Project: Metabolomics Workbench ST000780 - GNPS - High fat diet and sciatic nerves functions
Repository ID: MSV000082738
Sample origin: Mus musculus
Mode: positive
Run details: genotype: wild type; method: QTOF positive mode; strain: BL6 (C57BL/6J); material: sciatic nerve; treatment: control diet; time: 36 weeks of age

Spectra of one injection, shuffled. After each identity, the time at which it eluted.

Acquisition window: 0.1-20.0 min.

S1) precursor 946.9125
[577.517,0.01], [591.568,0.05], [617.603,0.01], [619.601,1.00] C41H79O3+, [647.631,0.16] C43H83O3+, [659.593,0.14], [673.646,0.06] C45H85O3+, [687.624,0.01], [929.887,0.10] C61H117O5+, [946.912,0.56] C61H120NO5+ (precursor)
Annotation: Ion C61H120NO5+, likely [M+NH4]+ of C61H116O5; structure open. Class: Glycerolipids. Observed at 11.8 min.

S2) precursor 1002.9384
[575.505,0.02] C37H67O4+, [589.514,0.01], [603.532,0.17] C39H71O4+, [617.546,0.02], [631.562,0.01], [675.629,0.01], [689.646,0.01], [701.641,0.01] C46H85O4+, [703.658,0.35] C46H87O4+, [705.673,0.02] C46H89O4+, [717.671,0.01], [729.668,0.02], [731.690,0.04] C48H91O4+, [759.724,0.01], [881.746,0.01], [895.707,0.01], [985.920,0.01], [1002.939,1.00] C64H124NO6+ (precursor)
Annotation: [M+NH4]+ of TG 61:2, C64H120O6 (rule-based lipid annotation). Observed at 11.8 min.

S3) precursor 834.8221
[491.480,0.02], [505.494,0.04], [519.518,0.04] C35H67O2+, [533.529,0.05] C36H69O2+, [535.479,0.02], [535.543,0.47] C36H71O2+, [547.545,0.02], [561.488,0.02], [561.559,0.63] C38H73O2+, [563.502,0.02], [563.574,0.42] C38H75O2+, [575.578,0.06] C39H75O2+, [577.592,0.03] C39H77O2+, [589.586,0.05], [591.613,0.03] C40H79O2+, [747.484,0.02], [817.788,0.03], [834.823,1.00] C54H108NO4+ (precursor)
Annotation: Level 4: C54H104O4 | [M+NH4]+. Observed at 11.5 min.

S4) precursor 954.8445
[184.074,0.02], [339.290,0.01] C21H39O3+, [599.503,0.01] C39H67O4+, [603.533,0.08] C39H71O4+, [605.548,0.07] C39H73O4+, [625.515,0.01], [627.530,0.04], [629.547,0.01] C41H73O4+, [631.563,0.09] C41H75O4+, [633.579,0.06] C41H77O4+, [653.549,0.06] C43H73O4+, [655.562,0.18] C43H75O4+, [657.579,0.02] C43H77O4+, [681.576,0.02], [760.579,0.08], [919.797,0.01], [937.818,0.12] C61H109O6+, [954.840,1.00] C61H112NO6+ (precursor)
Annotation: Level 3: TG 58:5 | C61H108O6 | [M+NH4]+. Sum composition; the individual chains are not resolved. Observed at 10.8 min.

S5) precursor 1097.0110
[573.484,0.05], [575.503,0.01], [601.517,0.14], [797.734,0.17] C53H97O4+, [799.748,0.19] C52H97NO4+•, [825.767,0.06] C55H101O4+, [1061.970,0.01], [1079.987,0.05], [1097.014,1.00] C71H134NO6+ (precursor)
Annotation: The ion is C71H134NO6+. Class: Glycerolipids. Observed at 12.4 min.

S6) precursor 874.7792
[184.073,0.04], [185.075,0.01], [352.284,0.01], [575.500,0.15], [577.518,0.05] C37H69O4+, [601.517,0.07] C39H69O4+, [603.530,0.06], [689.641,1.00] C45H85O4+, [857.758,0.01], [874.776,0.30]
Annotation: Ion C55H104NO6+, likely [M+NH4]+ of C55H100O6; structure open. Class: Glycerolipids. Observed at 15.6 min.

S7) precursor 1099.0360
[575.502,0.11], [603.533,0.11], [799.751,0.32] C53H99O4+, [801.768,0.02] C53H101O4+, [825.766,0.02] C55H101O4+, [827.778,0.12] C54H101NO4+•, [1082.003,0.03], [1099.033,1.00] C71H136NO6+ (precursor)
Annotation: The ion is C71H136NO6+. Class: Glycerolipids. Observed at 12.7 min.

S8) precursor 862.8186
[547.470,0.02], [561.522,0.04] C37H69O3+, [563.539,1.00] C37H71O3+, [565.555,0.26] C37H73O3+, [575.500,0.07], [577.519,0.13], [589.554,0.53] C39H73O3+, [591.570,0.23], [603.534,0.09], [617.586,0.03], [845.790,0.17], [862.817,0.57] C55H108NO5+ (precursor)
Annotation: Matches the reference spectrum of TG O-52:2: C55H104O5, ion [M+NH4]+. Observed at 11.0 min.

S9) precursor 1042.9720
[195.035,0.01], [519.440,0.01] C33H59O4+, [547.471,0.08], [575.501,0.08] C37H67O4+, [601.517,0.02] C39H69O4+, [603.532,0.03] C39H71O4+, [629.547,0.01], [657.584,0.01] C43H77O4+, [687.627,0.01], [743.690,0.13] C49H91O4+, [745.705,0.08] C49H93O4+, [769.706,0.04] C51H93O4+, [771.720,0.18] C51H95O4+, [797.733,0.02] C52H95NO4+•, [799.749,0.02] C52H97NO4+•, [984.829,0.01], [1025.945,0.03] C67H125O6+, [1042.968,1.00] C67H128NO6+ (precursor)
Annotation: Tentative composition C67H128NO6+. Observed at 12.0 min.

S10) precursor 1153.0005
[237.083,0.03], [571.473,0.02], [573.488,0.06], [575.503,0.07], [599.502,0.14], [601.517,0.13], [603.531,0.06], [853.725,0.24] C55H97O6+, [855.736,0.15] C54H97NO6+•, [879.741,0.09] C57H99O6+, [881.755,0.23] C57H101O6+, [958.808,0.02] C59H108NO8+, [985.751,0.03], [1057.761,0.02], [1087.804,0.03], [1117.849,0.03], [1135.974,0.05], [1153.004,1.00] C73H134NO8+ (precursor)
Annotation: The ion is C73H134NO8+. Observed at 11.1 min.

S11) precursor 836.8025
[535.505,0.02], [537.523,0.53] C35H69O3+, [549.487,0.04], [551.502,0.05] C35H67O4+, [563.538,1.00] C37H71O3+, [565.552,0.15] C37H73O3+, [577.517,0.15], [579.519,0.01], [591.567,0.08], [593.582,0.01], [653.599,0.01], [777.591,0.02], [819.771,0.17], [836.801,0.52] C53H106NO5+ (precursor)
Annotation: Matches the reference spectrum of TG O-50:1: C53H102O5, ion [M+NH4]+. Only the total of carbons and double bonds is known. Observed at 11.0 min.

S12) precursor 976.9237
[549.484,0.01], [577.516,0.14] C37H69O4+, [591.506,0.01], [591.535,0.02] C38H71O4+, [605.547,0.08], [675.629,0.09] C44H83O4+, [677.643,0.24] C44H85O4+, [689.641,0.03] C45H85O4+, [703.656,0.15], [705.673,0.03] C46H89O4+, [782.571,0.06], [835.624,0.02], [836.669,0.01], [894.685,0.16], [894.814,0.02], [894.859,0.01] C60H112NO3+, [940.588,0.02], [976.918,1.00] C62H122NO6+ (precursor)
Annotation: Lipid: TG 59:1 (C62H118O6, [M+NH4]+). Only the total of carbons and double bonds is known. Observed at 11.8 min.

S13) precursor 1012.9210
[195.036,0.02], [573.486,0.02] C37H65O4+, [599.503,0.01] C39H67O4+, [601.518,0.11] C39H69O4+, [603.533,0.01] C39H71O4+, [627.534,0.02] C41H71O4+, [629.550,0.02] C41H73O4+, [657.587,0.01] C43H77O4+, [685.610,0.01] C45H81O4+, [687.633,0.02] C45H83O4+, [689.643,0.01] C45H85O4+, [713.642,0.17] C47H85O4+, [715.661,0.18] C47H87O4+, [741.677,0.02] C49H89O4+, [894.696,0.01], [977.865,0.01], [995.894,0.05], [1012.923,1.00] C65H122NO6+ (precursor)
Annotation: The ion is C65H122NO6+. Class: Glycerolipids. Observed at 11.4 min.

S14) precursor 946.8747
[547.469,0.01], [575.501,0.10] C37H67O4+, [577.518,0.02] C37H69O4+, [589.527,0.01], [603.531,0.15], [617.554,0.02] C40H73O4+, [619.563,0.02] C40H75O4+, [631.567,0.02] C41H75O4+, [633.579,0.02] C41H77O4+, [645.580,0.02] C42H77O4+, [647.596,0.33] C42H79O4+, [649.610,0.06] C42H81O4+, [659.595,0.01], [661.625,0.01], [673.610,0.09] C44H81O4+, [675.629,0.09] C44H83O4+, [929.843,0.01], [946.875,1.00] C60H116NO6+ (precursor)
Annotation: triacylglycerol; TG 57:2; C60H112O6; [M+NH4]+. Observed at 11.3 min.

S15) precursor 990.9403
[549.485,0.01], [577.517,0.08] C37H69O4+, [603.029,0.04], [605.549,0.25] C39H73O4+, [633.579,0.02] C41H77O4+, [661.608,0.02], [689.642,0.25] C45H85O4+, [691.659,0.27] C45H87O4+, [717.673,0.09] C47H89O4+, [719.690,0.02] C47H91O4+, [745.711,0.01], [797.056,0.03], [905.753,0.02], [908.773,0.03], [973.077,0.01], [987.756,0.01], [990.936,1.00] C63H124NO6+ (precursor)
Annotation: [M+NH4]+ of TG 60:1, C63H120O6 (rule-based lipid annotation). Observed at 12.0 min.

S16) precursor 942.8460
[184.075,0.02], [591.533,0.01] C38H71O4+, [599.505,0.04] C39H67O4+, [601.516,0.04] C39H69O4+, [615.536,0.05] C40H71O4+, [617.550,0.05] C40H73O4+, [619.561,0.04], [627.531,0.03] C41H71O4+, [629.547,0.08] C41H73O4+, [641.549,0.01] C42H73O4+, [643.562,0.13] C42H75O4+, [645.581,0.13] C42H77O4+, [647.598,0.02] C42H79O4+, [655.558,0.01], [671.593,0.01], [907.807,0.01] C60H107O5+, [925.817,0.07] C60H109O6+, [942.839,1.00]
Annotation: [M+NH4]+ of TG 57:4, C60H108O6 (rule-based lipid annotation). Observed at 10.9 min.

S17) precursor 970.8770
[573.488,0.01] C37H65O4+, [587.506,0.01] C38H67O4+, [599.498,0.11], [601.516,0.05] C39H69O4+, [627.544,0.02], [647.594,0.02] C42H79O4+, [671.597,0.10] C44H79O4+, [673.611,0.19] C44H81O4+, [675.629,0.03] C44H83O4+, [699.628,0.01] C46H83O4+, [776.613,0.01], [885.781,0.02], [888.803,0.01] C56H106NO6+, [911.802,0.01] C59H107O6+, [935.860,0.01], [952.971,0.01], [953.848,0.06] C62H113O6+, [970.873,1.00] C62H116NO6+ (precursor)
Annotation: Lipid: TG 59:4 (C62H112O6, [M+NH4]+). Observed at 11.1 min.

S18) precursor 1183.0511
[339.294,0.01], [546.282,0.01], [575.500,0.02], [577.515,0.01], [599.512,0.01], [601.516,0.19], [603.533,0.22], [605.545,0.01], [629.546,0.02], [631.569,0.01], [855.758,0.01], [881.754,0.02], [883.768,0.38] C56H101NO6+•, [885.784,0.04], [909.792,0.04] C59H105O6+, [911.805,0.01], [1166.026,0.05] C75H137O8+, [1183.052,1.00] C75H140NO8+ (precursor)
Annotation: The ion is C75H140NO8+. Observed at 11.4 min.

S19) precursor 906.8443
[265.254,0.01], [549.487,0.03], [551.502,0.01], [561.559,0.02], [577.517,0.38] C37H69O4+, [579.532,0.05] C37H71O4+, [605.547,0.77] C39H73O4+, [606.550,0.01], [607.563,0.61], [633.579,0.42] C41H77O4+, [635.592,0.03], [661.612,0.01], [889.811,0.02], [903.923,0.01], [906.839,1.00]
Annotation: [M+NH4]+ of TG 54:1, C57H108O6 (rule-based lipid annotation). Observed at 11.1 min.

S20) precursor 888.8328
[59.065,0.02], [184.074,0.04], [563.549,0.02], [565.556,0.04], [573.491,0.07], [575.502,0.04] C37H67O4+, [579.529,0.06], [587.546,0.04] C39H71O3+, [589.553,1.00] C39H73O3+, [591.571,0.83] C39H75O3+, [593.586,0.03], [601.518,0.13], [603.532,0.18] C39H71O4+, [607.566,0.05] C39H75O4+, [615.569,0.10] C41H75O3+, [617.584,0.23] C41H77O3+, [703.660,0.04], [871.805,0.25]
Annotation: The ion is C57H110NO5+. Class: Glycerolipids. Observed at 11.1 min.

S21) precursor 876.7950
[265.254,0.01], [339.290,0.01], [575.498,0.04], [576.501,0.04] C36H66NO4+, [577.517,0.57] C37H69O4+, [578.524,0.02], [579.528,0.02], [602.520,0.01], [603.533,0.34] C39H71O4+, [604.532,0.01], [605.540,0.02], [605.562,0.01], [689.644,0.04] C45H85O4+, [690.646,0.05] C44H84NO4+, [691.648,0.41], [859.753,0.01], [859.775,0.01], [876.797,1.00] C55H106NO6+ (precursor)
Annotation: Level 4: C55H106NO6+. Observed at 15.7 min.

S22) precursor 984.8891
[263.238,0.01], [573.486,0.01], [599.501,0.01] C39H67O4+, [601.518,0.24] C39H69O4+, [603.533,0.03] C39H71O4+, [629.550,0.02] C41H73O4+, [657.578,0.02], [659.595,0.01], [683.592,0.01], [685.610,0.29] C45H81O4+, [687.626,0.25] C45H83O4+, [713.640,0.01], [949.860,0.01], [967.863,0.08], [981.723,0.01], [984.890,1.00] C63H118NO6+ (precursor)
Annotation: The ion is C63H118NO6+. Class: Glycerolipids. Observed at 11.2 min.

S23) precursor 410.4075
[72.083,0.03], [100.114,0.01], [115.075,0.01], [149.024,0.12], [167.036,0.01], [216.146,0.01], [217.020,0.02], [279.160,0.01], [322.309,0.40] C21H40NO+, [336.331,0.03], [339.342,0.02], [350.000,0.01], [350.061,0.01], [393.231,0.04], [393.315,0.08], [393.339,0.02], [393.385,0.23] C25H49N2O+, [410.410,1.00] C25H52N3O+ (precursor)
Annotation: Ion C25H52N3O+, likely [M+H]+ of C25H51N3O; structure open. Class: Carboximidic acids and derivatives. Observed at 11.5 min.

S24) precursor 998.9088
[195.037,0.03], [599.495,0.05] C38H65NO4+•, [601.515,0.06], [607.559,0.02], [632.650,0.02], [671.598,0.02] C44H79O4+, [673.618,0.02] C44H81O4+, [699.624,0.11], [701.643,0.13] C46H85O4+, [703.667,0.02], [727.648,0.02], [913.812,0.36] C58H107NO6+•, [916.833,0.04] C58H110NO6+, [940.830,0.03] C60H110NO6+, [954.818,0.04], [980.962,0.02], [981.872,0.06], [998.901,1.00]
Annotation: Level 4: C64H120NO6+. Observed at 11.3 min.
